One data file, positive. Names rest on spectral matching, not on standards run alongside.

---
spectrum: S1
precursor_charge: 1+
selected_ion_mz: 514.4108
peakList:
  88.0752: 67
  121.1003: 76
  155.0703: 627  # C8H11O3+
  163.1481: 83
  317.3189: 396  # C23H41+
  335.3303: 578  # C23H43O+
  353.3409: 354  # C23H45O2+
  419.3508: 1000  # C27H47O3+ (C2H9NO3 lost)
  420.3557: 173
  461.3616: 342  # C29H49O4+ (2 H2O + NH3 lost)
Assignment: Ion C29H56NO6+, likely [M+NH4]+ of C29H52O6; structure open. Retention time: 12.3 min.

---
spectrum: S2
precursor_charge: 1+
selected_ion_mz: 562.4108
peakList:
  109.0998: 55
  149.0979: 71
  149.1318: 46
  167.1052: 40
  205.1584: 119  # C14H21O+
  219.2089: 123
  405.3510: 48  # C30H45+
  423.3605: 243  # C30H47O+
  441.3719: 1000  # C30H49O2+
  442.3731: 194
Assignment: Composition C33H56NO6+; not identified further. Retention time: 11.6 min.

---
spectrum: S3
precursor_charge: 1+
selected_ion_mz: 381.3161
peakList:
  133.1004: 119
  159.1169: 151  # C12H15+
  161.1307: 312
  163.1489: 858
  175.1483: 852
  203.1789: 122  # C15H23+
  205.1583: 421  # C14H21O+
  231.1744: 152  # C16H23O+
  363.3029: 129  # C27H39+ (H2O lost)
  381.3143: 1000  # C27H41O+ (precursor)
Assignment: Tentative composition C27H41O+. Retention time: 12.4 min.

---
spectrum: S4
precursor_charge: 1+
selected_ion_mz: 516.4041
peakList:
  109.1028: 73
  217.1937: 160
  403.3345: 216  # C30H43+
  421.3448: 278  # C30H45O+ (C2H9NO3 lost)
  439.3563: 327  # C30H47O2+ (C2H7NO2 lost)
  463.3545: 168  # C32H47O2+ (2 H2O + NH3 lost)
  464.3607: 61
  481.3654: 1000  # C32H49O3+ (H2O + NH3 lost)
  482.3687: 218
  516.4018: 78  # C32H54NO4+ (precursor)
Assignment: Ion C32H54NO4+, likely [M+NH4]+ of C32H50O4; structure open. Retention time: 11.2 min.

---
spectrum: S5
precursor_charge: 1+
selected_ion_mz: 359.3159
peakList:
  85.1028: 132
  95.0859: 254  # C7H11+
  97.1015: 184  # C7H13+
  109.1011: 184  # C8H13+
  111.1182: 125
  249.2599: 94
  267.2678: 543  # C18H35O+ (C3H8O3 lost)
  285.2821: 94
  341.3045: 1000  # C21H41O3+ (H2O lost)
  342.3054: 153
Assignment: [M+H]+ of C21H42O4. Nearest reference: MG 18:0; the fit is partial. Branching and the place of the chain on the backbone are not determined. Belongs to monoacylglycerol. Retention time: 12.3 min.

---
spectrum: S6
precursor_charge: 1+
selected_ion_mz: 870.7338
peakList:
  177.1623: 47
  191.1449: 44
  217.1947: 72  # C16H25+
  299.2342: 41
  409.3447: 415  # C29H45O+
  410.3479: 74
  427.3557: 1000  # C29H47O2+
  428.3570: 171
  444.3820: 159  # C29H50NO2+
  445.3800: 47
Assignment: Ion C58H96NO4+, likely [2M+NH4]+ of C29H46O2; structure open. This ion alone may not settle the call. Retention time: 12.3 min.

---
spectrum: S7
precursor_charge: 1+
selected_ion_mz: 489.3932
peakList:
  95.0857: 200  # C7H11+
  411.3614: 302  # C29H47O+ (C2H6O3 lost)
  439.3560: 1000  # C30H47O2+ (CH6O2 lost)
  453.3606: 217
  455.3516: 301  # C30H47O3+ (CH6O lost)
  457.3670: 706  # C30H49O3+ (CH4O lost)
  471.3811: 484  # C31H51O3+ (H2O lost)
  472.3499: 183
  473.3622: 198  # C30H49O4+ (CH4 lost)
  489.3935: 533  # C31H53O4+ (precursor)
Assignment: Composition C31H53O4+; not identified further. Retention time: 12.9 min.

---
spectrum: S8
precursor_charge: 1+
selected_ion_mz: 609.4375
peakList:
  157.1015: 45  # C12H13+
  159.1168: 53  # C12H15+
  173.0441: 46  # C7H9O5+
  191.0545: 62  # C7H11O6+
  383.3668: 99  # C28H47+
  393.3510: 499
  394.3536: 96
  411.3616: 1000  # C29H47O+
  412.3636: 205
  429.3707: 211  # C29H49O2+
Assignment: Ion C35H61O8+, likely [M+H]+ of C35H60O8; structure open. Class: Steroids and steroid derivatives. Retention time: 11.0 min.

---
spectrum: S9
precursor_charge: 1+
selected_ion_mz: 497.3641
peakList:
  161.1317: 130
  173.1322: 108  # C13H17+
  187.1488: 105  # C14H19+
  361.2878: 106  # C27H37+
  403.3344: 163  # C30H43+ (C2H6O4 lost)
  419.3301: 99  # C30H43O+ (C2H6O3 lost)
  437.3422: 812  # C30H45O2+ (C2H4O2 lost)
  438.3436: 181
  479.3524: 148  # C32H47O3+ (H2O lost)
  497.3617: 1000  # C32H49O4+ (precursor)
Assignment: Composition C32H49O4+; not identified further. Retention time: 11.5 min.

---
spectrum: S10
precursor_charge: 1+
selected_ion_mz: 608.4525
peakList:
  95.0863: 32
  131.0851: 30
  203.1424: 27
  393.3491: 127
  394.3545: 20
  411.3616: 334  # C29H47O+
  412.3643: 49
  429.3714: 1000  # C29H49O2+
  430.3765: 178
Assignment: Ion C35H62NO7+, likely [M+NH4]+ of C35H58O7; structure open. Retention time: 11.2 min.

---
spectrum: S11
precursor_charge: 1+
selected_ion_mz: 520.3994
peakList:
  314.2770: 55
  361.2917: 75
  393.3143: 333  # C28H41O+
  411.3223: 176
  439.3220: 55  # C29H43O3+ (C2H11NO2 lost)
  453.3362: 199  # C30H45O3+ (CH9NO2 lost)
  456.3470: 211  # C29H46NO3+ (C2H8O2 lost)
  471.3474: 1000  # C30H47O4+ (CH7NO lost)
  472.3510: 206
  485.3603: 60  # C31H49O4+ (H2O + NH3 lost)
Assignment: Composition C31H54NO5+; not identified further. Retention time: 12.2 min.

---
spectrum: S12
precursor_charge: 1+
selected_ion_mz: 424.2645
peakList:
  105.0697: 1000  # C8H9+
  106.0739: 84
  203.1776: 26
  217.1950: 25
  219.1720: 21
  225.1275: 153  # C16H17O+
  301.1580: 199  # C22H21O+
  302.1615: 31
  329.1904: 125  # C24H25O+ (C6H9N lost)
  424.2614: 275  # C30H34NO+ (precursor)
Assignment: Composition C30H34NO+; not identified further. Retention time: 11.0 min.
Structure candidates for C30H30O [M+NH4]+, most likely first: 2,4,5-tris(1-phenylethyl)phenol, CC(c1ccccc1)c1cc(C(C)c2ccccc2)c(C(C)c2ccccc2)cc1O (0.23); 2,3,6-tris(1-phenylethyl)phenol, CC(c1ccccc1)c1ccc(C(C)c2ccccc2)c(C(C)c2ccccc2)c1O (0.14); 2,4,6-tris(1-phenylethyl)phenol, CC(c1ccccc1)c1cc(C(C)c2ccccc2)c(O)c(C(C)c2ccccc2)c1 (0.08); 2,3,5-tris(1-phenylethyl)phenol, CC(c1ccccc1)c1cc(O)c(C(C)c2ccccc2)c(C(C)c2ccccc2)c1 (0.05); 3,4,5-tris(1-phenylethyl)phenol, CC(c1ccccc1)c1cc(O)cc(C(C)c2ccccc2)c1C(C)c1ccccc1 (0.04); none of these (0.46)

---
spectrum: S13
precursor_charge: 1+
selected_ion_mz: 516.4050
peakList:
  109.1012: 149  # C8H13+
  403.3354: 201  # C30H43+
  421.3457: 904  # C30H45O+ (C2H9NO3 lost)
  422.3506: 177
  439.3562: 1000  # C30H47O2+ (C2H7NO2 lost)
  440.3590: 188
  456.3546: 128
  463.3563: 269  # C32H47O2+ (2 H2O + NH3 lost)
  481.3665: 585  # C32H49O3+ (H2O + NH3 lost)
  482.3674: 172
Assignment: Ion C32H54NO4+, likely [M+NH4]+ of C32H50O4; structure open. Retention time: 11.5 min.

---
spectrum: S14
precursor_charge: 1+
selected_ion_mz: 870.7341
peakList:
  177.1639: 90  # C13H21+
  189.1628: 38
  195.1732: 23
  313.2600: 25
  409.3468: 361  # C29H45O+
  410.3512: 89
  427.3571: 1000  # C29H47O2+
  428.3591: 160
  444.3830: 148  # C29H50NO2+
  445.3803: 26
Assignment: Ion C58H96NO4+, likely [2M+NH4]+ of C29H46O2; structure open. This ion alone may not settle the call. Retention time: 12.6 min.

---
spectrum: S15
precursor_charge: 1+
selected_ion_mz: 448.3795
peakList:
  430.3675: 1000  # C28H48NO2+ (H2O lost)
  431.3698: 222
  448.3777: 615  # C28H50NO3+ (precursor)
Assignment: Composition C28H50NO3+; not identified further. Retention time: 11.7 min.

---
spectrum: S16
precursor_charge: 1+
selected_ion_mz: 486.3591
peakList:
  163.1110: 59  # C11H15O+
  191.1059: 434  # C12H15O2+
  277.2169: 77  # C18H29O2+
  423.3235: 64  # C29H43O2+ (CH5NO2 lost)
  437.3409: 48
  451.3203: 1000  # C30H43O3+ (H2O + NH3 lost)
  452.3229: 198
  469.3302: 612  # C30H45O4+ (NH3 lost)
  470.3324: 112
  486.3562: 381  # C30H48NO4+ (precursor)
Assignment: Tentative composition C30H48NO4+. Retention time: 11.9 min.

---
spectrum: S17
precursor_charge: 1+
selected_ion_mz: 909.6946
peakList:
  109.1007: 62  # C8H13+
  121.1012: 67
  135.1158: 46
  329.2462: 524  # C22H33O2+
  330.2496: 68
  347.2574: 90  # C22H35O3+
  437.3407: 329  # C30H45O2+
  438.3434: 57
  455.3517: 1000  # C30H47O3+
  456.3542: 190
Assignment: Composition C60H93O6+; not identified further. Retention time: 12.5 min.

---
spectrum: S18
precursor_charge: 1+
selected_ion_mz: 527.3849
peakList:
  81.0685: 27
  97.0992: 27
  151.1094: 69
  177.0930: 35
  451.3181: 179
  452.3278: 42
  469.3311: 1000  # C30H45O4+ (C2H6N2 lost)
  470.3311: 172
  511.3408: 52
  527.3817: 100  # C32H51N2O4+ (precursor)
Assignment: Composition C32H51N2O4+; not identified further. This ion alone may not settle the call. Retention time: 12.0 min.

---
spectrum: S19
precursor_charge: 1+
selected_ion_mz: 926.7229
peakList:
  109.1007: 39
  121.1019: 39
  135.1164: 29
  329.2464: 375  # C22H33O2+
  330.2490: 43
  347.2572: 73  # C22H35O3+
  437.3404: 236  # C30H45O2+
  438.3434: 34
  455.3510: 1000  # C30H47O3+
  456.3547: 200
Assignment: Composition C60H96NO6+; not identified further. This ion alone may not settle the call. Retention time: 12.5 min.

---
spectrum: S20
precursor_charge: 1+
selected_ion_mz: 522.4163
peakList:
  163.1472: 50
  207.1739: 48  # C14H23O+
  359.2565: 111
  377.2670: 51  # C23H37O4+
  385.3446: 42  # C27H45O+
  469.3664: 154  # C31H49O3+ (2 H2O + NH3 lost)
  487.3780: 1000  # C31H51O4+ (H2O + NH3 lost)
  488.3808: 200
  505.3879: 229  # C31H53O5+ (NH3 lost)
  506.3921: 45
Assignment: Ion C31H56NO5+, likely [M+NH4]+ of C31H52O5; structure open. Retention time: 11.8 min.

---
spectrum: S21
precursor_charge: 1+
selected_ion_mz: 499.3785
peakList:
  109.1008: 126  # C8H13+
  310.1993: 272
  421.3454: 1000  # C30H45O+ (C2H6O3 lost)
  422.3488: 235
  439.3561: 892  # C30H47O2+ (C2H4O2 lost)
  440.3564: 162
  463.3562: 204  # C32H47O2+ (2 H2O lost)
  481.3658: 722  # C32H49O3+ (H2O lost)
  482.3694: 182
  499.3759: 188  # C32H51O4+ (precursor)
Assignment: Composition C32H51O4+; not identified further. Class: Prenol lipids. Retention time: 11.6 min.

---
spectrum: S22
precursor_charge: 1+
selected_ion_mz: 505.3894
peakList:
  123.1174: 86
  151.1112: 107  # C10H15O+
  163.1487: 66
  207.1758: 74
  319.2259: 71  # C20H31O3+
  359.2573: 133  # C23H35O3+
  469.3657: 169  # C31H49O3+ (2 H2O lost)
  487.3772: 1000  # C31H51O4+ (H2O lost)
  488.3791: 186
  505.3874: 85  # C31H53O5+ (precursor)
Assignment: Composition C31H53O5+; not identified further. May be an in-source fragment of S20. Retention time: 11.8 min.

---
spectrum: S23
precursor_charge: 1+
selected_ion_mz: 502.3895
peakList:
  103.0380: 167  # C4H7O3+
  133.1016: 107
  205.1575: 161  # C14H21O+
  383.3301: 468  # C27H43O+
  449.3413: 221  # C31H45O2+ (2 H2O + NH3 lost)
  467.3513: 951  # C31H47O3+ (H2O + NH3 lost)
  468.3535: 187
  485.3613: 1000  # C31H49O4+ (NH3 lost)
  486.3622: 156
  502.3873: 339  # C31H52NO4+ (precursor)
Assignment: Composition C31H52NO4+; not identified further. Retention time: 12.1 min.

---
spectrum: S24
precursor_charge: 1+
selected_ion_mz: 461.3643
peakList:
  109.1014: 63  # C8H13+
  179.1057: 177  # C11H15O2+
  415.3576: 55  # C28H47O2+ (CH2O2 lost)
  425.3405: 121  # C29H45O2+ (2 H2O lost)
  426.3408: 60
  427.3528: 92
  443.3499: 264  # C29H47O3+ (H2O lost)
  444.3521: 74
  445.3668: 103
  461.3621: 1000  # C29H49O4+ (precursor)
Assignment: Composition C29H49O4+; not identified further. Retention time: 11.3 min.

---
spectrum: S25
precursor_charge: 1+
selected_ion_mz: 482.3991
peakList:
  109.1007: 44  # C8H13+
  205.1557: 42
  205.1961: 45  # C15H25+
  217.1944: 59  # C16H25+
  219.1709: 49
  327.2668: 142  # C23H35O+
  339.2677: 33
  423.3616: 1000  # C30H47O+ (C2H5NO lost)
  424.3662: 184
  482.3981: 745  # C32H52NO2+ (precursor)
Assignment: Composition C32H52NO2+; not identified further. This ion alone may not settle the call. Retention time: 11.9 min.

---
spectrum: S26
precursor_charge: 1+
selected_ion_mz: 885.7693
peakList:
  177.1621: 136
  191.1790: 125  # C14H23+
  203.1788: 96  # C15H23+
  217.1946: 325  # C16H25+
  407.3658: 621  # C30H47+
  408.3697: 113
  425.3770: 1000  # C30H49O+
  426.3811: 211
  443.3872: 667  # C30H51O2+
  444.3924: 143
Assignment: Composition C60H101O4+; not identified further. Class: Prenol lipids. Retention time: 12.8 min.

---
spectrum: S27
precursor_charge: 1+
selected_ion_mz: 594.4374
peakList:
  225.1277: 89  # C16H17O+
  231.1000: 213
  237.1264: 159  # C17H17O+
  267.1734: 154  # C19H23O+
  277.1575: 130  # C20H21O+
  285.1812: 108
  295.1689: 1000  # C20H23O2+
  296.1699: 195
  313.1781: 434  # C20H25O3+
  331.1887: 68
Assignment: Ion C34H60NO7+, likely [M+NH4]+ of C34H56O7; structure open. Class: Prenol lipids. Retention time: 11.9 min.

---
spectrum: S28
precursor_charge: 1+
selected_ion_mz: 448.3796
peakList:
  413.3389: 48
  430.3671: 1000  # C28H48NO2+ (H2O lost)
  431.3683: 282
  448.3766: 403  # C28H50NO3+ (precursor)
Assignment: Composition C28H50NO3+; not identified further. Retention time: 12.1 min.

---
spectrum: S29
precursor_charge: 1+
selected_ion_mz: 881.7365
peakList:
  109.1016: 63  # C8H13+
  177.1631: 264  # C13H21+
  189.1631: 156  # C14H21+
  195.1733: 118  # C13H23O+
  203.1799: 97  # C15H23+
  405.3495: 113  # C30H45+
  423.3605: 982  # C30H47O+
  424.3668: 145
  441.3719: 1000  # C30H49O2+
  442.3761: 147
Assignment: Composition C60H97O4+; not identified further. Retention time: 12.7 min.

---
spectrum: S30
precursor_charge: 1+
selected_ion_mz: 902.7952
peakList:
  177.1637: 59  # C13H21+
  217.1931: 142
  407.3651: 336  # C30H47+
  408.3693: 64
  425.3770: 555  # C30H49O+
  426.3847: 89
  442.4041: 55  # C30H52NO+
  443.3875: 1000  # C30H51O2+
  444.3905: 245
  460.4149: 203  # C30H54NO2+
Assignment: Composition C60H104NO4+; not identified further. This ion alone may not settle the call. Retention time: 12.8 min.

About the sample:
Source given for the study: eudicotyledons
Mass spectrometer: Maxis II q-TOF
Study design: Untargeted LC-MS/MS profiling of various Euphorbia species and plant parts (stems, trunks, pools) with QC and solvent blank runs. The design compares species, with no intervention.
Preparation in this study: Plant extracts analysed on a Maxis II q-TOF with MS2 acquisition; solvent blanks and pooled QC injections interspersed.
Dataset: Various plant parts
